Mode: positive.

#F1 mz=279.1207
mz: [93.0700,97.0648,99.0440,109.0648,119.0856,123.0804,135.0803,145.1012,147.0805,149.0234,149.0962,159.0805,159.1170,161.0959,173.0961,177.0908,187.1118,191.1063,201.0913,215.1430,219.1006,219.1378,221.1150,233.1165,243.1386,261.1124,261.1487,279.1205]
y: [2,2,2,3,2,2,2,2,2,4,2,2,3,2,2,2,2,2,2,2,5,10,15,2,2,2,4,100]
assignment: ["C7H9+","C6H9O+","C5H7O2+","C7H9O+","C9H11+",null,"C9H11O+","C11H13+","C10H11O+","C8H5O3+","C10H13O+","C11H11O+","C12H15+","C11H13O+","C12H13O+","C11H13O2+","C13H15O+ (loss of H5NaO4)","C12H15O2+ (loss of CH5NaO3)","C13H13O2+ (loss of H7NaO3)",null,"C13H15O3+ (loss of H5NaO2)",null,"C11H18NaO3+ (loss of C2H2O2)",null,null,null,null,"precursor"]
Assignment: Composition C13H20NaO5+; not identified further. This ion alone may not settle the call. Estimated probability 0.98. Retention 6.0 min.

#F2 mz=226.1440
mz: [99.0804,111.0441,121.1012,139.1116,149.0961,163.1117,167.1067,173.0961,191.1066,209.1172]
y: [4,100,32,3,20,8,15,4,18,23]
assignment: ["C6H11O+","C6H7O2+",null,null,"C10H13O+ (loss of C2H7NO2)","C11H15O+ (loss of CH5NO2)","C10H15O2+ (loss of C2H5NO)",null,"C12H15O2+ (loss of H2O + NH3)","C12H17O3+ (loss of NH3)"]
Assignment: Composition C12H20NO3+; not identified further. Estimated probability 1.00. Retention 6.0 min.

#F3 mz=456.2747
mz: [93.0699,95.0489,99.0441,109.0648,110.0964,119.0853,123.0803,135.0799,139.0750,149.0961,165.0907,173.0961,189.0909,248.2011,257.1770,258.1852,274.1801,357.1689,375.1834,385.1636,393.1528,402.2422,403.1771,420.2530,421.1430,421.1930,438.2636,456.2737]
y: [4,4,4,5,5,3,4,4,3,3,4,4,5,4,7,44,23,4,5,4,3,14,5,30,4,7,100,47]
assignment: ["C7H9+",null,"C5H7O2+","C7H9O+","C7H12N+",null,null,null,null,null,null,null,"C12H13O2+","C16H26NO+",null,"C17H24NO+","C17H24NO2+",null,null,null,null,"C27H32NO2+ (loss of 3 H2O)",null,"C27H34NO3+ (loss of 2 H2O)",null,null,"C27H36NO4+ (loss of H2O)","precursor"]
Assignment: Composition C27H38NO5+; not identified further. Estimated probability 0.91. Retention 6.1 min.

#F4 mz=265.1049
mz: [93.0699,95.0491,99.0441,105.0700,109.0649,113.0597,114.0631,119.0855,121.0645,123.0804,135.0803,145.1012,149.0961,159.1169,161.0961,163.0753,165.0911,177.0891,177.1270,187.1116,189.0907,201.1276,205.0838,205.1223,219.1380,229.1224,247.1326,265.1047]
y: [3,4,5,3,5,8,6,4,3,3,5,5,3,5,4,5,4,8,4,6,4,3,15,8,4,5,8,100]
assignment: ["C7H9+","C6H7O+","C5H7O2+","C8H9+","C7H9O+","C6H9O2+",null,"C9H11+","C8H9O+",null,"C9H11O+","C11H13+","C10H13O+",null,"C11H13O+","C10H11O2+","C10H13O2+","C9H14NaO2+ (loss of C3H4O3)",null,null,"C12H13O2+ (loss of H5NaO3)",null,"C10H14NaO3+ (loss of C2H4O2)",null,null,null,null,"precursor"]
Assignment: C12H18NaO5+; most likely C12H18O5 as [M+Na]+. No structure assigned. Estimated probability 0.95. Retention 6.1 min.

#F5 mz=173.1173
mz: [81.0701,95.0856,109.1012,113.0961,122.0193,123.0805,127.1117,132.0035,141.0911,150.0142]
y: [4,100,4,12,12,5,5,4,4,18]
assignment: ["C6H9+ (loss of C3H8O3)","C7H11+ (loss of C2H6O3)",null,"C7H13O+ (loss of C2H4O2)",null,null,"C8H15O+ (loss of CH2O2)",null,null,null]
Assignment: Composition C9H17O3+; not identified further. Estimated probability 1.00. Retention 6.2 min.

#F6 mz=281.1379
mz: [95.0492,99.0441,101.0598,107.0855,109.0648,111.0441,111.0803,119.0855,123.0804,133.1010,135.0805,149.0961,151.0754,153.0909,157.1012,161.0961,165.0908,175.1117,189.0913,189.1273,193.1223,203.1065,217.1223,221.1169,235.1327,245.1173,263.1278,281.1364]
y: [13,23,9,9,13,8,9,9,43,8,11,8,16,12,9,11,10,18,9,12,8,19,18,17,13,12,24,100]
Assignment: Not annotated. Retention 6.3 min.

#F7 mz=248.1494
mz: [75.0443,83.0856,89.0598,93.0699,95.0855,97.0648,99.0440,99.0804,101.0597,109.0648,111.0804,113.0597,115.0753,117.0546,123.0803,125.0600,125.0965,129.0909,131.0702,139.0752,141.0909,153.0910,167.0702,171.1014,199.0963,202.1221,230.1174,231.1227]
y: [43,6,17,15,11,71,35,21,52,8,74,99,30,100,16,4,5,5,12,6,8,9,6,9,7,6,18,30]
assignment: ["C3H7O2+","C6H11+","C4H9O2+","C7H9+","C7H11+","C6H9O+","C5H7O2+","C6H11O+","C5H9O2+","C7H9O+","C7H11O+","C6H9O2+","C6H11O2+","C5H9O3+",null,"C7H9O2+","C8H13O+","C7H13O2+","C6H11O3+","C8H11O2+","C8H13O2+","C9H13O2+ (loss of C2H9NO3)","C9H11O3+ (loss of C2H11NO2)","C9H15O3+ (loss of C2H7NO2)","C10H15O4+ (loss of CH7NO)",null,null,"C11H19O5+ (loss of NH3)"]
Assignment: C11H22NO5+; most likely C11H18O5 as [M+NH4]+. No structure assigned. Estimated probability 0.96. Retention 6.3 min.

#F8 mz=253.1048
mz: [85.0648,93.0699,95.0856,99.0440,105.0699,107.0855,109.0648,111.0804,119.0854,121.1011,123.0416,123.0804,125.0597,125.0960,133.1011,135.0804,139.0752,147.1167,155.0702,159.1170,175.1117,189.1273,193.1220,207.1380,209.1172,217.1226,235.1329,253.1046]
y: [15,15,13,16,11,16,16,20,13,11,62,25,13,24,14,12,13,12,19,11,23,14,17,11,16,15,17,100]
assignment: ["C5H9O+","C7H9+","C7H11+","C5H7O2+","C8H9+","C8H11+","C7H9O+","C7H11O+","C9H11+",null,"C5H8NaO2+",null,"C7H9O2+","C8H13O+","C10H13+","C9H11O+","C8H11O2+",null,"C8H11O3+ (loss of C3H7NaO2)",null,null,null,null,null,null,null,null,"precursor"]
Assignment: C11H18NaO5+; most likely C11H18O5 as [M+Na]+. No structure assigned. This ion alone may not settle the call. Estimated probability 0.91. Retention 6.4 min.

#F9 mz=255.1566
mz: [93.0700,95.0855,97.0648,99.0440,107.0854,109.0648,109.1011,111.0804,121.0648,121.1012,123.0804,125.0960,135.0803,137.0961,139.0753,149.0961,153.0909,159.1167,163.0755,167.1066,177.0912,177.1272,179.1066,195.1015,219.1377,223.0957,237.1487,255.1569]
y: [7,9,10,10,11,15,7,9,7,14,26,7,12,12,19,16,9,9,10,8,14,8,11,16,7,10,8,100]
assignment: ["C7H9+","C7H11+","C6H9O+","C5H7O2+","C8H11+","C7H9O+","C8H13+","C7H11O+","C8H9O+",null,null,"C8H13O+","C9H11O+","C9H13O+","C8H11O2+","C10H13O+","C9H13O2+","C12H15+ (loss of H9NaO4)",null,"C10H15O2+ (loss of C2H9NaO2)",null,"C12H17O+ (loss of H7NaO3)",null,null,null,null,null,"precursor"]
Assignment: Composition C12H24NaO4+; not identified further. This ion alone may not settle the call. Estimated probability 0.93. Retention 6.4 min.

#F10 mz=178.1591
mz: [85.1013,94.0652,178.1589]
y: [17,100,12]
assignment: ["C6H13+ (loss of C6H7N)","C6H8N+ (loss of C6H12)","precursor"]
Assignment: C12H20N+; most likely C12H19N as [M+H]+. No structure assigned. Estimated probability 0.98. Retention 6.4 min.

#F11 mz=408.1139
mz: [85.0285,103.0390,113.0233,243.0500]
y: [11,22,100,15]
assignment: ["C4H5O2+","C4H7O3+","C5H5O3+","C10H11O7+"]
Assignment: Composition C15H22NO12+; not identified further. Estimated probability 0.98. Retention 6.5 min.

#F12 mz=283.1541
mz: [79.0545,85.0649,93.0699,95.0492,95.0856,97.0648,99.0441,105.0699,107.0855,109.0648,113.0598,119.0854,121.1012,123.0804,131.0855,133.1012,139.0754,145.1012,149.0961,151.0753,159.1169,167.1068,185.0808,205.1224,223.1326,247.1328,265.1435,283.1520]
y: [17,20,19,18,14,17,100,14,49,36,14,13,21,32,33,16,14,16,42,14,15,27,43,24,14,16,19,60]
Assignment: No annotation. Retention 6.5 min.

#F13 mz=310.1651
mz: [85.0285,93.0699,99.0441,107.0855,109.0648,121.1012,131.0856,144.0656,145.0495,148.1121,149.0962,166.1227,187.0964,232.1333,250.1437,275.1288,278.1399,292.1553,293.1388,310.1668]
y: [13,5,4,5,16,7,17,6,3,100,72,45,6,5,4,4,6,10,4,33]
assignment: ["C4H5O2+","C7H9+",null,"C8H11+","C7H9O+",null,"C10H11+","C6H10NO3+",null,"C10H14N+","C10H13O+","C10H16NO+","C9H15O4+","C14H18NO2+ (loss of C2H6O3)",null,null,null,"C16H22NO4+ (loss of H2O)","C16H21O5+ (loss of NH3)","precursor"]
Assignment: Composition C16H24NO5+; not identified further. Estimated probability 0.99. Retention 6.5 min.

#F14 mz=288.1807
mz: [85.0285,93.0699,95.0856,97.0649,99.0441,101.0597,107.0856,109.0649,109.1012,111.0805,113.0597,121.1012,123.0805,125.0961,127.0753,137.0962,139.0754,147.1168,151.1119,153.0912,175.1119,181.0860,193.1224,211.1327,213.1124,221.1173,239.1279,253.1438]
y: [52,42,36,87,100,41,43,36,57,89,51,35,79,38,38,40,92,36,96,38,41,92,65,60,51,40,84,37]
assignment: ["C4H5O2+","C7H9+","C7H11+","C6H9O+","C5H7O2+","C5H9O2+","C8H11+","C7H9O+","C8H13+","C7H11O+","C6H9O2+",null,null,"C8H13O+","C7H11O2+","C9H13O+","C8H11O2+","C11H15+","C10H15O+","C9H13O2+","C12H15O+",null,"C12H17O2+ (loss of C2H9NO3)","C12H19O3+ (loss of C2H7NO2)","C11H17O4+ (loss of C3H9NO)","C13H17O3+ (loss of CH9NO2)","C13H19O4+ (loss of CH7NO)","C14H21O4+ (loss of H2O + NH3)"]
Assignment: Composition C14H26NO5+; not identified further. Estimated probability 0.99. Retention 6.6 min.

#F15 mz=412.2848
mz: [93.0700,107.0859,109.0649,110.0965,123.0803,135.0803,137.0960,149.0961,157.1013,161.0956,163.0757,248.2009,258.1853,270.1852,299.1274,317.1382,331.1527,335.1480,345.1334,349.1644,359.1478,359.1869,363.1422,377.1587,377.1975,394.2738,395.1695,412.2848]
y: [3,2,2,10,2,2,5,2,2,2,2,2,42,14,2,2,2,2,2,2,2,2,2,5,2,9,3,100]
assignment: ["C7H9+","C8H11+","C7H9O+","C7H12N+",null,"C9H11O+","C9H13O+","C10H13O+",null,null,"C10H11O2+","C16H26NO+","C17H24NO+","C18H24NO+",null,null,null,null,null,null,null,null,null,null,null,"C26H36NO2+ (loss of H2O)",null,"precursor"]
Assignment: Composition C26H38NO3+; not identified further. Estimated probability 0.97. Retention 6.6 min.

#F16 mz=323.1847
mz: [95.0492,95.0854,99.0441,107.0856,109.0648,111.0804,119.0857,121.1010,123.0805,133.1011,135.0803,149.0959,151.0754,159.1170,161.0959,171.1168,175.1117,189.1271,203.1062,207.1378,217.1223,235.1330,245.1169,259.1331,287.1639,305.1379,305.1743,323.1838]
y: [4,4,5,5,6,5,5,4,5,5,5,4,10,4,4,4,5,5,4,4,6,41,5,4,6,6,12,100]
assignment: ["C6H7O+","C7H11+","C5H7O2+","C8H11+","C7H9O+","C7H11O+","C9H11+",null,null,"C10H13+","C9H11O+","C10H13O+","C9H11O2+","C12H15+","C11H13O+","C13H15+","C12H15O+","C13H17O+","C13H15O2+","C13H19O2+","C14H17O2+","C14H19O3+ (loss of C4H8O2)","C15H17O3+ (loss of C3H10O2)","C16H19O3+ (loss of C2H8O2)","C18H23O3+ (loss of 2 H2O)",null,"C18H25O4+ (loss of H2O)","precursor"]
Assignment: Composition C18H27O5+; not identified further. Estimated probability 1.00. Retention 6.7 min.

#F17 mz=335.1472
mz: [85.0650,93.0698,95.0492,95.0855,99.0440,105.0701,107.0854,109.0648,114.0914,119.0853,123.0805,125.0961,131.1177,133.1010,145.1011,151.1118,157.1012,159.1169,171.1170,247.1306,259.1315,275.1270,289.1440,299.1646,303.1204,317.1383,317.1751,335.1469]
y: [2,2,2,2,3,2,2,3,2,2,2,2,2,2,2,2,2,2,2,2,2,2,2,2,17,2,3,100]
assignment: ["C5H9O+","C7H9+","C6H7O+","C7H11+","C5H7O2+","C8H9+","C8H11+","C7H9O+",null,"C9H11+",null,"C8H13O+",null,"C10H13+","C11H13+","C10H15O+","C12H13+","C12H15+","C13H15+","C13H20NaO3+ (loss of C3H4O3)",null,"C16H19O4+ (loss of H5NaO2)",null,null,"C15H20NaO5+ (loss of CH4O)",null,null,"precursor"]
Assignment: C16H24NaO6+; most likely C16H24O6 as [M+Na]+. No structure assigned. Estimated probability 0.96. Retention 6.7 min.

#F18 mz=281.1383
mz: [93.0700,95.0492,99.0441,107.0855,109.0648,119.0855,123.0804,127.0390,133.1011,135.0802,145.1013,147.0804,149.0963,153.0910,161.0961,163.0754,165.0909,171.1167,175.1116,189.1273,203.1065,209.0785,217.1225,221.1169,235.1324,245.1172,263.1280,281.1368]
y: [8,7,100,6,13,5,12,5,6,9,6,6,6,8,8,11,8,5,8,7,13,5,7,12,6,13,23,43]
assignment: ["C7H9+","C6H7O+","C5H7O2+","C8H11+","C7H9O+","C9H11+",null,"C6H7O3+","C10H13+","C9H11O+","C11H13+","C10H11O+","C10H13O+","C9H13O2+","C11H13O+","C10H11O2+","C10H13O2+","C13H15+","C12H15O+","C13H17O+ (loss of C2H4O4)","C13H15O2+ (loss of C2H6O3)",null,"C14H17O2+ (loss of CH2O2 + H2O)","C13H17O3+ (loss of C2H4O2)","C14H19O3+ (loss of CH2O2)","C15H17O3+ (loss of 2 H2O)","C15H19O4+ (loss of H2O)","precursor"]
Assignment: Composition C15H21O5+; not identified further. Estimated probability 1.00. Retention 6.8 min.
Candidates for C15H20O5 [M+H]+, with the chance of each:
- 0.12 Phaseic acid, CC(C=CC1(O)C2(C)COC1(C)CC(=O)C2)=CC(=O)O
- 0.88 other

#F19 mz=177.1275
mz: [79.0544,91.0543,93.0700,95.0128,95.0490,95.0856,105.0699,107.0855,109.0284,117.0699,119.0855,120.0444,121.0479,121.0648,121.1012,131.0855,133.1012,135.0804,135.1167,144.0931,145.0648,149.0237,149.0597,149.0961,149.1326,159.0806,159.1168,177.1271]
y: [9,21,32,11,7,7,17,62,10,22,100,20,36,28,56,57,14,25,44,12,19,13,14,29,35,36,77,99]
assignment: ["C6H7+ (loss of C6H10O)","C7H7+ (loss of C5H10O)","C7H9+ (loss of C5H8O)",null,"C6H7O+ (loss of C6H10)","C7H11+ (loss of C5H6O)","C8H9+ (loss of C4H8O)","C8H11+ (loss of C4H6O)",null,"C9H9+ (loss of C3H8O)","C9H11+ (loss of C3H6O)",null,null,"C8H9O+ (loss of C4H8)",null,"C10H11+ (loss of C2H6O)","C10H13+ (loss of C2H4O)","C9H11O+ (loss of C3H6)","C10H15+ (loss of C2H2O)","C11H12+•",null,null,null,"C10H13O+ (loss of C2H4)","C11H17+ (loss of CO)",null,"C12H15+ (loss of H2O)","precursor"]
Assignment: Composition C12H17O+; not identified further. Estimated probability 1.00. Retention 6.8 min.

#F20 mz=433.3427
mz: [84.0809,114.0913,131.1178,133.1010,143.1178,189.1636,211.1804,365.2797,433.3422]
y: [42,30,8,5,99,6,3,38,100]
assignment: ["C5H10N+","C6H12NO+","C6H15N2O+","C10H13+","C7H15N2O+","C14H21+",null,"C21H37N2O3+ (loss of C5H8)","precursor"]
Assignment: Composition C26H45N2O3+; not identified further. Estimated probability 0.97. Retention 6.8 min.

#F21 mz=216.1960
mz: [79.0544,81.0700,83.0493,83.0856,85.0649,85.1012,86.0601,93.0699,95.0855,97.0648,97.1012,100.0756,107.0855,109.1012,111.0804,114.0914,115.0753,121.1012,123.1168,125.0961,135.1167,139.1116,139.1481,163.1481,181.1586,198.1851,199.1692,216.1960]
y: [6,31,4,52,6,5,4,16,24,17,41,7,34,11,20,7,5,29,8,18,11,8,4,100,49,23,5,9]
assignment: ["C6H7+","C6H9+",null,"C6H11+","C5H9O+","C6H13+","C4H8NO+","C7H9+","C7H11+","C6H9O+","C7H13+","C5H10NO+","C8H11+","C8H13+","C7H11O+","C6H12NO+","C6H11O2+",null,"C9H15+ (loss of C3H11NO2)",null,"C10H15+ (loss of C2H11NO2)","C9H15O+ (loss of C3H11NO)","C10H19+ (loss of C2H7NO2)","C12H19+ (loss of 2 H2O + NH3)","C12H21O+ (loss of H2O + NH3)","C12H24NO+ (loss of H2O)","C12H23O2+ (loss of NH3)","precursor"]
Assignment: Composition C12H26NO2+; not identified further. Estimated probability 1.00. Retention 6.8 min.

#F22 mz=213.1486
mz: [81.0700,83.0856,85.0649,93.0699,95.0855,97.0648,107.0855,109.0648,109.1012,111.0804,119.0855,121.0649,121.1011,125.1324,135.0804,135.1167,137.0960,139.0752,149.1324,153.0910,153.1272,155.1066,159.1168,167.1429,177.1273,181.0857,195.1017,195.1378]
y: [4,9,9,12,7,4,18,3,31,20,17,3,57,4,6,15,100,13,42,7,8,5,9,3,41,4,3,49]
assignment: ["C6H9+","C6H11+","C5H9O+","C7H9+","C7H11+","C6H9O+","C8H11+","C7H9O+","C8H13+","C7H11O+","C9H11+ (loss of C3H10O3)",null,null,null,"C9H11O+ (loss of C3H10O2)","C10H15+ (loss of C2H6O3)","C9H13O+ (loss of C3H8O2)","C8H11O2+ (loss of C4H10O)",null,"C9H13O2+ (loss of C3H8O)","C10H17O+ (loss of C2H4O2)","C9H15O2+ (loss of C3H6O)",null,null,"C12H17O+ (loss of 2 H2O)",null,null,"C12H19O2+ (loss of H2O)"]
Assignment: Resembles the [M+H]+ spectrum of gamma-Decalactone (CCCCCCC1CCC(=O)O1, m/z 171.1380); the precursor differs by +C2H2O. So [M+H]+ of C12H20O3. Treat the relationship as a lead only. Retention 6.8 min.

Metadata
Source given for the study: environmental samples
MS platform: Q Exactive
Preparation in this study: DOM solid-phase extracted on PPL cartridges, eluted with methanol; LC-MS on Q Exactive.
Sample: setting: water depth 12 m; extract: PPL solid-phase extraction, methanol; material: seawater dissolved organic matter (PPL extract)
Project: DOM - Patagonia Fjord
